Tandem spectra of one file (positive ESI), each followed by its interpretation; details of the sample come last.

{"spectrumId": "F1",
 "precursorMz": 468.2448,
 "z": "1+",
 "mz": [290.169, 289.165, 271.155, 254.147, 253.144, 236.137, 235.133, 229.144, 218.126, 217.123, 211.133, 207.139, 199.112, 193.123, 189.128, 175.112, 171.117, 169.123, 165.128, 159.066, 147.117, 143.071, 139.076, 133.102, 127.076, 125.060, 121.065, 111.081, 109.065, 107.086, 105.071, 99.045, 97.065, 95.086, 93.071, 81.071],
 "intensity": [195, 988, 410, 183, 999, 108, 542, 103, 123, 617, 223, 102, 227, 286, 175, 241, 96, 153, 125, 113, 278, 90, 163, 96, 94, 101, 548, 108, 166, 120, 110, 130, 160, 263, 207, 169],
 "label": ["", "C14H25O6+", "C14H23O5+", "", "C14H21O4+", "", "C14H19O3+", "C12H21O4+", "", "C14H17O2+", "C12H19O3+", "C13H19O2+", "C14H15O+", "C12H17O2+", "C13H17O+", "C12H15O+", "C13H15+", "C10H17O2+", "C11H17O+", "C7H11O4+", "C11H15+", "C7H11O3+", "C8H11O2+", "C10H13+", "C7H11O2+", "C7H9O2+", "C8H9O+", "C7H11O+", "C7H9O+", "C8H11+", "C8H9+", "C5H7O2+", "C6H9O+", "C7H11+", "C7H9+", "C6H9+"]}
C20H38NO11+; most likely C20H34O11 as [M+NH4]+. No structure assigned. (p = 0.98). Retention 569 s.

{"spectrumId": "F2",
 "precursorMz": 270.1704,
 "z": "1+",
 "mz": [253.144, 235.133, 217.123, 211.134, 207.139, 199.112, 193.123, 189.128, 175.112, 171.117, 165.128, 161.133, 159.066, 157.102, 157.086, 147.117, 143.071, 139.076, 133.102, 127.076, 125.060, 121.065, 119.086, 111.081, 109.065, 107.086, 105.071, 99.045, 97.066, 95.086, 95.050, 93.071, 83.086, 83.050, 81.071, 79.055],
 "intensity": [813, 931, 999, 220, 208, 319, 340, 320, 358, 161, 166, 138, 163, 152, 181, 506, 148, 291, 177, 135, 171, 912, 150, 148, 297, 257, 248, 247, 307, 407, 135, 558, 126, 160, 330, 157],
 "label": ["C14H21O4+ (loss of NH3)", "C14H19O3+ (loss of H2O + NH3)", "C14H17O2+ (loss of 2 H2O + NH3)", "C12H19O3+ (loss of C2H5NO)", "C13H19O2+ (loss of CH5NO2)", "C14H15O+ (loss of H9NO3)", "C12H17O2+ (loss of C2H7NO2)", "C13H17O+ (loss of CH7NO3)", "C12H15O+ (loss of C2H9NO3)", "C13H15+ (loss of CH9NO4)", "C11H17O+", "C12H17+", "C7H11O4+", "C12H13+", "C8H13O3+", "C11H15+", "C7H11O3+", "C8H11O2+", "C10H13+", "C7H11O2+", "C7H9O2+", "C8H9O+", "C9H11+", "C7H11O+", "C7H9O+", "C8H11+", "C8H9+", "C5H7O2+", "C6H9O+", "C7H11+", "C6H7O+", "C7H9+", "C6H11+", "C5H7O+", "C6H9+", "C6H7+"]}
Composition C14H24NO4+; not identified further. (p = 0.99). Retention 569 s.

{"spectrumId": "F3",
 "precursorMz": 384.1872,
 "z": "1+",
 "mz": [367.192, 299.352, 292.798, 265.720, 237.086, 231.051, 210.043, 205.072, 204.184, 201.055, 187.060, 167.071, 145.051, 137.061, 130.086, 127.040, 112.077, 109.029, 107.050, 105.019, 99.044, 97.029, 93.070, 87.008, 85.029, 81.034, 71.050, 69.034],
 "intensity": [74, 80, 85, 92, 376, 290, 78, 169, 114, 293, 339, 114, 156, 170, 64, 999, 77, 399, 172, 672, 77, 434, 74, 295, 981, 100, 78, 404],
 "label": ["", "", "", "", "", "", "", "C8H13O6+", "", "", "", "C9H11O3+", "C6H9O4+", "C8H9O2+", "", "C6H7O3+", "", "C6H5O2+", "C7H7O+", "C3H5O4+", "C5H7O2+", "C5H5O2+", "C7H9+", "C3H3O3+", "C4H5O2+", "C5H5O+", "C4H7O+", "C4H5O+"]}
Composition C15H30NO10+; not identified further. Likely class: Organooxygen compounds. (p = 1.00). Retention 570 s.

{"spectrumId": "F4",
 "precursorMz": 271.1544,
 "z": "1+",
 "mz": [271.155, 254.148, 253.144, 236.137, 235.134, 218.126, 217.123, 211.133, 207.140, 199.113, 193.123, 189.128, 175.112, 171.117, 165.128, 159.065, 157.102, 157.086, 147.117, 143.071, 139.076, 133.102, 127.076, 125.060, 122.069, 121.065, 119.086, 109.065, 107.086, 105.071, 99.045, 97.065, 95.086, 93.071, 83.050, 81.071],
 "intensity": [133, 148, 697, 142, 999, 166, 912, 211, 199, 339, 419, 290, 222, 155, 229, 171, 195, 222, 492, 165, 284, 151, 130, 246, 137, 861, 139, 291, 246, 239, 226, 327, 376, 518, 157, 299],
 "label": ["C14H23O5+ precursor", "", "C14H21O4+ (loss of H2O)", "", "C14H19O3+ (loss of 2 H2O)", "", "C14H17O2+ (loss of 3 H2O)", "C12H19O3+ (loss of C2H4O2)", "C13H19O2+ (loss of CH2O2 + H2O)", "C14H15O+ (loss of H8O4)", "C12H17O2+ (loss of C2H6O3)", "C13H17O+ (loss of CH6O4)", "C12H15O+ (loss of C2H8O4)", "C13H15+", "C11H17O+", "C7H11O4+", "C12H13+", "C8H13O3+", "C11H15+", "C7H11O3+", "C8H11O2+", "C10H13+", "C7H11O2+", "C7H9O2+", "", "C8H9O+", "C9H11+", "C7H9O+", "C8H11+", "C8H9+", "C5H7O2+", "C6H9O+", "C7H11+", "C7H9+", "C5H7O+", "C6H9+"]}
Composition C14H23O5+; not identified further. (p = 0.99) May be an in-source fragment of F1. Retention 571 s.

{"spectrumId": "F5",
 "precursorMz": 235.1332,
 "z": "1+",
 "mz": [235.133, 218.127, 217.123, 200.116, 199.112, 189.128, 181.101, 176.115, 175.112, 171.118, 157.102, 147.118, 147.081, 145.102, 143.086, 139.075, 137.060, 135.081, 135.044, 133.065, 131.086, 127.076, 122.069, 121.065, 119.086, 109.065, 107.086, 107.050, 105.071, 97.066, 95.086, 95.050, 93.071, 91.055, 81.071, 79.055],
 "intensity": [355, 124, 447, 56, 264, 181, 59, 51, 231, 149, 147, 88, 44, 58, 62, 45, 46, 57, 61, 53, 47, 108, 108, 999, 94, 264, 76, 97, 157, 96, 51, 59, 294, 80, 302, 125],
 "label": ["C14H19O3+ precursor", "", "C14H17O2+ (loss of H2O)", "", "C14H15O+ (loss of 2 H2O)", "C13H17O+ (loss of CH2O2)", "C14H13+ (loss of 3 H2O)", "", "C12H15O+ (loss of C2H4O2)", "C13H15+ (loss of CH2O2 + H2O)", "C12H13+ (loss of C2H6O3)", "C11H15+ (loss of C3H4O3)", "C10H11O+ (loss of C4H8O2)", "C11H13+ (loss of C3H6O3)", "C11H11+ (loss of C3H8O3)", "C8H11O2+ (loss of C6H8O)", "", "C9H11O+", "", "C9H9O+", "C10H11+", "", "", "C8H9O+", "C9H11+", "C7H9O+", "C8H11+", "C7H7O+", "C8H9+", "C6H9O+", "C7H11+", "C6H7O+", "C7H9+", "C7H7+", "C6H9+", "C6H7+"]}
Level 3: related to the [M+H]+ ion of Rupestonic acid, C=C(C(=O)O)C1CCC(C)C2CC(=O)C(C)=C2C1, with -CH2 (-14.0157 Da). Ion C14H19O3+, neutral C14H18O3. The link is tentative. May be an in-source fragment of F1. Retention 571 s.

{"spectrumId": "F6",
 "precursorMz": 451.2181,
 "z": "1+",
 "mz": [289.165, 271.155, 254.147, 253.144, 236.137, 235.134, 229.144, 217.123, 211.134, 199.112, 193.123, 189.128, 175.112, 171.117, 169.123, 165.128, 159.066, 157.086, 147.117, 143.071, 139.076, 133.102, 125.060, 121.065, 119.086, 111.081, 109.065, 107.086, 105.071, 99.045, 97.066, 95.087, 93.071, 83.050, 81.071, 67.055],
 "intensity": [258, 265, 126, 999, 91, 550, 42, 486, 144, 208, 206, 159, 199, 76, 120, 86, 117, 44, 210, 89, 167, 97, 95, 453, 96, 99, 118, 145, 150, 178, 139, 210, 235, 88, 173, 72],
 "label": ["C14H25O6+", "C14H23O5+", "", "C14H21O4+", "", "C14H19O3+", "C12H21O4+", "C14H17O2+", "C12H19O3+", "C14H15O+", "C12H17O2+", "C13H17O+", "C12H15O+", "C13H15+", "C10H17O2+", "C11H17O+", "C7H11O4+", "C8H13O3+", "C11H15+", "C7H11O3+", "C8H11O2+", "C10H13+", "C7H9O2+", "C8H9O+", "C9H11+", "C7H11O+", "C7H9O+", "C8H11+", "C8H9+", "C5H7O2+", "C6H9O+", "C7H11+", "C7H9+", "C5H7O+", "C6H9+", "C5H7+"]}
C20H35O11+; most likely C20H34O11 as [M+H]+. No structure assigned. (p = 0.98). Retention 571 s.
Structure candidates for C20H34O11 [M+H]+, most likely first: CC(CC=CCC(C)C(CC(=O)O)OC1OC(CO)C(O)C(O)C1O)C(O)CC(=O)O, p=24% | none of these, p=76%

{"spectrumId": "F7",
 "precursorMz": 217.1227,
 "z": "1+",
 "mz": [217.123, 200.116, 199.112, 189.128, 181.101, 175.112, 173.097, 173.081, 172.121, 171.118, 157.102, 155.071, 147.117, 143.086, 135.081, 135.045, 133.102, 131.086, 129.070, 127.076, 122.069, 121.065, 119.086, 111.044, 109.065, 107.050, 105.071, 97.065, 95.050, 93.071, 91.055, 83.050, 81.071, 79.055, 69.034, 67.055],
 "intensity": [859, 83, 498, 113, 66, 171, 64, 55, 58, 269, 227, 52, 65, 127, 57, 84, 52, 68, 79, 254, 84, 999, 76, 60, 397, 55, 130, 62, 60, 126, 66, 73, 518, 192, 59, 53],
 "label": ["C14H17O2+ precursor", "", "C14H15O+ (loss of H2O)", "C13H17O+ (loss of CO)", "", "C12H15O+ (loss of C2H2O)", "C12H13O+ (loss of C2H4O)", "", "", "C13H15+ (loss of CH2O2)", "C12H13+ (loss of C2H4O2)", "", "C11H15+ (loss of C3H2O2)", "C11H11+ (loss of C3H6O2)", "C9H11O+ (loss of C5H6O)", "C8H7O2+ (loss of C6H10)", "C10H13+ (loss of C4H4O2)", "C10H11+ (loss of C4H6O2)", "C10H9+ (loss of C4H8O2)", "C7H11O2+ (loss of C7H6)", "", "C8H9O+ (loss of C6H8O)", "C9H11+ (loss of C5H6O2)", "C6H7O2+", "C7H9O+", "C7H7O+", "C8H9+", "C6H9O+", "C6H7O+", "C7H9+", "C7H7+", "C5H7O+", "C6H9+", "C6H7+", "C4H5O+", "C5H7+"]}
Composition C14H17O2+; not identified further. (p = 0.99). Retention 571 s.

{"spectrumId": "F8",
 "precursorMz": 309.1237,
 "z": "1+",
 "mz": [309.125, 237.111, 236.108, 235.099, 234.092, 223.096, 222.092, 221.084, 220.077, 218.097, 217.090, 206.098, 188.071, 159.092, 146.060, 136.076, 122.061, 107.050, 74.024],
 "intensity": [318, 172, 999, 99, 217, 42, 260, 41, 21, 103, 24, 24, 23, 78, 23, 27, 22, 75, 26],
 "label": ["C18H17N2O3+ precursor", "", "C16H14NO+ (loss of C2H3NO2)", "", "C16H12NO+ (loss of C2H5NO2)", "", "C15H12NO+ (loss of C3H5NO2)", "", "C15H10NO+ (loss of C3H7NO2)", "C16H12N+ (loss of C2H5NO3)", "", "C15H12N+", "C11H10NO2+", "C10H11N2+ tryptophan immonium", "C9H8NO+", "C8H10NO+", "C7H8NO+", "C7H7O+", "C2H4NO2+"]}
Putatively 1-(4-hydroxyphenyl)-2,3,4,9-tetrahydro-1H-beta-carboline-3-carboxylic acid (C18H16N2O3, [M+H]+): O=C(O)C1Cc2c([nH]c3ccccc23)C(c2ccc(O)cc2)N1 Regioisomers cannot be ruled out by MS2. Retention 572 s.

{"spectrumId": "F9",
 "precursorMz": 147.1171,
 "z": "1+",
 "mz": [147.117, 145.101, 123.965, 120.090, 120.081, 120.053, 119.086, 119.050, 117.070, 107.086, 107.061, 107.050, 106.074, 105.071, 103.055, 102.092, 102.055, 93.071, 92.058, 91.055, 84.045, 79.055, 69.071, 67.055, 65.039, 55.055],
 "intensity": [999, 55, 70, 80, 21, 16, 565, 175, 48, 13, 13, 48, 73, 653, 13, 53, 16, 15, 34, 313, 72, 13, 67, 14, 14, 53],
 "label": ["C11H15+ precursor", "", "", "", "", "", "C9H11+ (loss of C2H4)", "", "C9H9+ (loss of C2H6)", "", "", "", "", "C8H9+ (loss of C3H6)", "", "", "", "", "", "C7H7+ (loss of C4H8)", "", "", "C5H9+ (loss of C6H6)", "", "", "C4H7+ (loss of C7H8)"]}
Composition C11H15+; not identified further. (p = 1.00). Retention 572 s.

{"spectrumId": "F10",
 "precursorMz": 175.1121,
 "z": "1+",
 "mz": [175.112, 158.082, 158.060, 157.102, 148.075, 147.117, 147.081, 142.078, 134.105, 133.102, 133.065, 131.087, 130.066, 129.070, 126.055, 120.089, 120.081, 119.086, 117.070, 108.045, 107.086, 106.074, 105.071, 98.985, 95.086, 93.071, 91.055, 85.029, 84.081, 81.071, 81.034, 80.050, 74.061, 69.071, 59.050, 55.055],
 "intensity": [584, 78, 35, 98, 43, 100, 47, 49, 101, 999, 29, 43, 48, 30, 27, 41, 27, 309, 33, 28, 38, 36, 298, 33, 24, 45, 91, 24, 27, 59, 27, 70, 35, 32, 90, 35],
 "label": ["C12H15O+ precursor", "", "", "C12H13+ (loss of H2O)", "", "C11H15+ (loss of CO)", "C10H11O+ (loss of C2H4)", "", "", "C10H13+ (loss of C2H2O)", "", "C10H11+ (loss of C2H4O)", "", "", "", "", "", "C9H11+ (loss of C3H4O)", "", "", "", "", "C8H9+ (loss of C4H6O)", "", "", "C7H9+ (loss of C5H6O)", "C7H7+ (loss of C5H8O)", "", "", "C6H9+ (loss of C6H6O)", "", "", "", "", "C3H7O+", ""]}
Composition C12H15O+; not identified further. (p = 1.00). Retention 572 s.

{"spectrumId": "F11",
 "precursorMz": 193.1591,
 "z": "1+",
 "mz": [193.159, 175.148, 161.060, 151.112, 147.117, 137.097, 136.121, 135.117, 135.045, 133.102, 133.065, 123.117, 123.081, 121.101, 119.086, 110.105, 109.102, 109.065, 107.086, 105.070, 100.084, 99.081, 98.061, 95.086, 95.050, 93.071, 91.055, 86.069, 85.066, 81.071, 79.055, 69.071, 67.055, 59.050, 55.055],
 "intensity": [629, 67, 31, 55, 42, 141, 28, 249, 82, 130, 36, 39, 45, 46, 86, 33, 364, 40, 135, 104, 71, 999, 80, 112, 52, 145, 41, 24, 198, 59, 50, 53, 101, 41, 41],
 "label": ["C13H21O+ precursor", "", "", "C10H15O+ (loss of C3H6)", "C11H15+ (loss of C2H6O)", "C9H13O+ (loss of C4H8)", "", "C10H15+ (loss of C3H6O)", "", "C10H13+ (loss of C3H8O)", "", "", "C8H11O+ (loss of C5H10)", "C9H13+ (loss of C4H8O)", "C9H11+ (loss of C4H10O)", "", "C8H13+ (loss of C5H8O)", "C7H9O+ (loss of C6H12)", "C8H11+ (loss of C5H10O)", "C8H9+ (loss of C5H12O)", "", "C6H11O+ (loss of C7H10)", "", "C7H11+ (loss of C6H10O)", "C6H7O+ (loss of C7H14)", "C7H9+", "C7H7+", "", "C5H9O+", "C6H9+", "C6H7+", "C5H9+", "C5H7+", "C3H7O+", "C4H7+"]}
C13H21O+; most likely C13H20O as [M+H]+. No structure assigned. (p = 0.75). Retention 574 s.
Structure candidates for C13H20O [M+H]+, most likely first: Ionone, CC(=O)C=CC1C(C)=CCCC1(C)C, p=7% | pseudoionone, CC(=O)C=CC=C(C)CCC=C(C)C, p=7% | Edulan II, CC1CC=C2C(C)(C)CC=CC2(C)O1, p=3% | none of these, p=83%

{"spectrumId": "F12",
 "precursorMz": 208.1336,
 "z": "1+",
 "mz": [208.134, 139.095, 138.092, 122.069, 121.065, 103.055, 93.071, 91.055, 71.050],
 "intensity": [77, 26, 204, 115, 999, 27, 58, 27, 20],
 "label": ["C12H18NO2+ precursor", "", "C8H12NO+ (loss of C4H6O)", "", "C8H9O+ (loss of C4H9NO)", "", "C7H9+", "", ""]}
Composition C12H18NO2+; not identified further. Likely class: Phenols. (p = 1.00). Retention 574 s.

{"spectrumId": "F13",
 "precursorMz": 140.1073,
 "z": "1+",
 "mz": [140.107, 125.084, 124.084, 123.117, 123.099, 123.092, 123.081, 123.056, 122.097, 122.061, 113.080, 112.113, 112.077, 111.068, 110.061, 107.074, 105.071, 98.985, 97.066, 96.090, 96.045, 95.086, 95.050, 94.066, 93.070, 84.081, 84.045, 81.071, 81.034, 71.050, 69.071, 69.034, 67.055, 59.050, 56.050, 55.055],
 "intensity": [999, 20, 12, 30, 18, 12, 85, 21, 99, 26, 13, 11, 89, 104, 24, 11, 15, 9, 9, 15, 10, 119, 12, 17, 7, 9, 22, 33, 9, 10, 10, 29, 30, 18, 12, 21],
 "label": ["C8H14NO+ precursor", "", "", "", "", "", "C8H11O+ (loss of NH3)", "", "C8H12N+ (loss of H2O)", "", "", "C7H14N+ (loss of CO)", "C6H10NO+ (loss of C2H4)", "", "C6H8NO+ (loss of C2H6)", "", "C8H9+ (loss of H2O + NH3)", "", "C6H9O+ (loss of C2H5N)", "", "C5H6NO+ (loss of C3H8)", "C7H11+ (loss of CH3NO)", "C6H7O+ (loss of C2H7N)", "C6H8N+ (loss of C2H6O)", "C7H9+ (loss of CH5NO)", "C5H10N+ (loss of C3H4O)", "C4H6NO+ (loss of C4H8)", "C6H9+ (loss of C2H5NO)", "C5H5O+ (loss of C3H9N)", "C4H7O+ (loss of C4H7N)", "C5H9+ (loss of C3H5NO)", "C4H5O+ (loss of C4H9N)", "C5H7+ (loss of C3H7NO)", "C3H7O+ (loss of C5H7N)", "C3H6N+ (loss of C5H8O)", "C4H7+ (loss of C4H7NO)"]}
Composition C8H14NO+; not identified further. (p = 0.99). Retention 574 s.

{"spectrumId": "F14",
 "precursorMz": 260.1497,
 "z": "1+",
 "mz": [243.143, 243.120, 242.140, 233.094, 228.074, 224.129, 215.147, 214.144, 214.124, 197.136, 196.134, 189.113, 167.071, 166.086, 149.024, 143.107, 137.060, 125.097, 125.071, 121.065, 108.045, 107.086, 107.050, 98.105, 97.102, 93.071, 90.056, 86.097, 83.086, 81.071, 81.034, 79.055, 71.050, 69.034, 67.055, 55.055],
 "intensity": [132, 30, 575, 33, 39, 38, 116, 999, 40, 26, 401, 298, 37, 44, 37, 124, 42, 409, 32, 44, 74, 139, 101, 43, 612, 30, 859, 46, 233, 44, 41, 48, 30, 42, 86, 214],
 "label": ["", "", "C12H20NO4+ (loss of H2O)", "", "", "", "", "C11H20NO3+ (loss of CH2O2)", "", "", "C11H18NO2+ (loss of CH2O2 + H2O)", "C9H17O4+ (loss of C3H5NO)", "", "C9H12NO2+ (loss of C3H10O3)", "", "C8H15O2+", "C8H9O2+", "C8H13O+", "", "C8H9O+", "C6H6NO+", "C8H11+", "C7H7O+", "", "C7H13+", "", "C3H8NO2+", "C5H12N+", "C6H11+", "C6H9+", "C5H5O+", "C6H7+", "", "C4H5O+", "C5H7+", "C4H7+"]}
C12H22NO5+; most likely C12H21NO5 as [M+H]+. No structure assigned. Likely class: Carboxylic acids and derivatives. (p = 0.99). Retention 574 s.
Structure candidates for C12H21NO5 [M+H]+, most likely first: CC(NC(=O)CCCCCCCC(=O)O)C(=O)O (in silico), p=20% | none of these, p=80%

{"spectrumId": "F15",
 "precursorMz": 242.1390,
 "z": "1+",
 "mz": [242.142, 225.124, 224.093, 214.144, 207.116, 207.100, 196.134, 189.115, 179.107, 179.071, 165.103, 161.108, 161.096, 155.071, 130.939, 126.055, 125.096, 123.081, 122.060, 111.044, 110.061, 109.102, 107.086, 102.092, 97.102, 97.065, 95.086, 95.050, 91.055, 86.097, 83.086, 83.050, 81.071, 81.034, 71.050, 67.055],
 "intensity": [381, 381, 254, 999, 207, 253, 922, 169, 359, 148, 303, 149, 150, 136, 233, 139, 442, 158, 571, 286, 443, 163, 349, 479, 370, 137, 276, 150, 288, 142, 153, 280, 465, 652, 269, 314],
 "label": ["C12H20NO4+ precursor", "", "", "C11H20NO3+ (loss of CO)", "", "", "C11H18NO2+ (loss of CH2O2)", "C12H15NO+•", "C11H15O2+ (loss of CH5NO2)", "C10H11O3+ (loss of C2H9NO)", "", "", "C11H13O+ (loss of CH7NO3)", "C8H11O3+ (loss of C4H9NO)", "", "C6H8NO2+", "C8H13O+", "C8H11O+", "C7H8NO+", "C6H7O2+", "C6H8NO+", "C8H13+", "C8H11+", "C5H12NO+", "C7H13+", "C6H9O+", "C7H11+", "C6H7O+", "C7H7+", "C5H12N+", "C6H11+", "C5H7O+", "C6H9+", "C5H5O+", "C4H7O+", "C5H7+"]}
Composition C12H20NO4+; not identified further. (p = 0.99). Retention 575 s.

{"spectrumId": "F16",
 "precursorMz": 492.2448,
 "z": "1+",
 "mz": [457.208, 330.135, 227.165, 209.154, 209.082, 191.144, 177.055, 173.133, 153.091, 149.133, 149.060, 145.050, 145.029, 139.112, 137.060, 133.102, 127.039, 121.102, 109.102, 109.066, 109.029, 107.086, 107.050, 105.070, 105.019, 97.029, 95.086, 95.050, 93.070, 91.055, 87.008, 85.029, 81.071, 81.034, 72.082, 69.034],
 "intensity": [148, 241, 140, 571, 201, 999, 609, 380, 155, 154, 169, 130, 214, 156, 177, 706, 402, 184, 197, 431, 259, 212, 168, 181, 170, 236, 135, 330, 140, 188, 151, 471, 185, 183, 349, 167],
 "label": ["", "", "C13H23O3+", "C13H21O2+", "C11H13O4+", "C13H19O+", "C10H9O3+", "C13H17+", "C9H13O2+", "C11H17+", "C9H9O2+", "C6H9O4+", "C9H5O2+", "C9H15O+", "C8H9O2+", "C10H13+", "C6H7O3+", "C9H13+", "C8H13+", "C7H9O+", "C6H5O2+", "C8H11+", "C7H7O+", "C8H9+", "C3H5O4+", "C5H5O2+", "C7H11+", "C6H7O+", "C7H9+", "C7H7+", "C3H3O3+", "C4H5O2+", "C6H9+", "C5H5O+", "", "C4H5O+"]}
Composition C22H38NO11+; not identified further. (p = 0.98). Retention 575 s.

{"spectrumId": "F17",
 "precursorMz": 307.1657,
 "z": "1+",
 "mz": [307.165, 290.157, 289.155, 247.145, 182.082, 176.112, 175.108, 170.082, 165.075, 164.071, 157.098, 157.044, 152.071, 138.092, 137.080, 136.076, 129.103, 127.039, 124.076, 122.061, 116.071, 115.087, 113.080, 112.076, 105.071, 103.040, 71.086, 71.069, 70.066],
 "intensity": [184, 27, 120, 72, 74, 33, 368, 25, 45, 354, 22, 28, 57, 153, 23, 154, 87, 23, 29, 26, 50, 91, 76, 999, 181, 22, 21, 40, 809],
 "label": ["C16H23N2O4+ precursor", "", "", "C14H19N2O2+ (loss of C2H4O2)", "C9H12NO3+", "", "C7H15N2O3+", "", "", "C9H10NO2+", "", "", "C8H10NO2+", "C8H12NO+", "", "C8H10NO+", "C6H13N2O+", "", "", "", "C5H10NO2+", "C5H11N2O+", "", "C6H10NO+", "C8H9+", "", "", "", "C4H8N+"]}
C16H23N2O4+; most likely C16H22N2O4 as [M+H]+. No structure assigned. (p = 0.94). Retention 577 s.
Structure candidates for C16H22N2O4 [M+H]+, most likely first: CC(=O)NCCCC(NC(=O)CCc1ccccc1)C(=O)O (in silico), p=15% | none of these, p=85%

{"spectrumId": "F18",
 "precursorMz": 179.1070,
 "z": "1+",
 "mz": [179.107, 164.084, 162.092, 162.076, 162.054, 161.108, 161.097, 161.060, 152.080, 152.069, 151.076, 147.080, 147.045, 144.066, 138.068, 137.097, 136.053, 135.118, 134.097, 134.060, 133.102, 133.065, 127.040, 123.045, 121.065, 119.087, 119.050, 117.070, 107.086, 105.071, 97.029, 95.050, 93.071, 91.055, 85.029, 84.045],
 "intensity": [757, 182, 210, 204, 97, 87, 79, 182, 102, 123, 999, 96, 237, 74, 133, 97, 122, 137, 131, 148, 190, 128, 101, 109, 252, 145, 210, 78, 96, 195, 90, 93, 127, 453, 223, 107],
 "label": ["C11H15O2+ precursor", "C10H12O2+•", "", "", "", "", "C11H13O+ (loss of H2O)", "", "", "", "C9H11O2+ (loss of C2H4)", "", "", "", "C8H10O2+•", "C9H13O+ (loss of C2H2O)", "C8H8O2+•", "C10H15+ (loss of CO2)", "", "", "C10H13+ (loss of CH2O2)", "C9H9O+ (loss of C2H6O)", "", "C7H7O2+ (loss of C4H8)", "C8H9O+ (loss of C3H6O)", "C9H11+ (loss of C2H4O2)", "C8H7O+ (loss of C3H8O)", "C9H9+ (loss of C2H6O2)", "C8H11+ (loss of C3H4O2)", "C8H9+ (loss of C3H6O2)", "C5H5O2+ (loss of C6H10)", "C6H7O+ (loss of C5H8O)", "C7H9+ (loss of C4H6O2)", "C7H7+ (loss of C4H8O2)", "C4H5O2+ (loss of C7H10)", ""]}
Composition C11H15O2+; not identified further. (p = 1.00). Retention 577 s.

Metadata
Species: Cyrtopodium glutiniferum
Instrument: Q Exactive Plus
Preparation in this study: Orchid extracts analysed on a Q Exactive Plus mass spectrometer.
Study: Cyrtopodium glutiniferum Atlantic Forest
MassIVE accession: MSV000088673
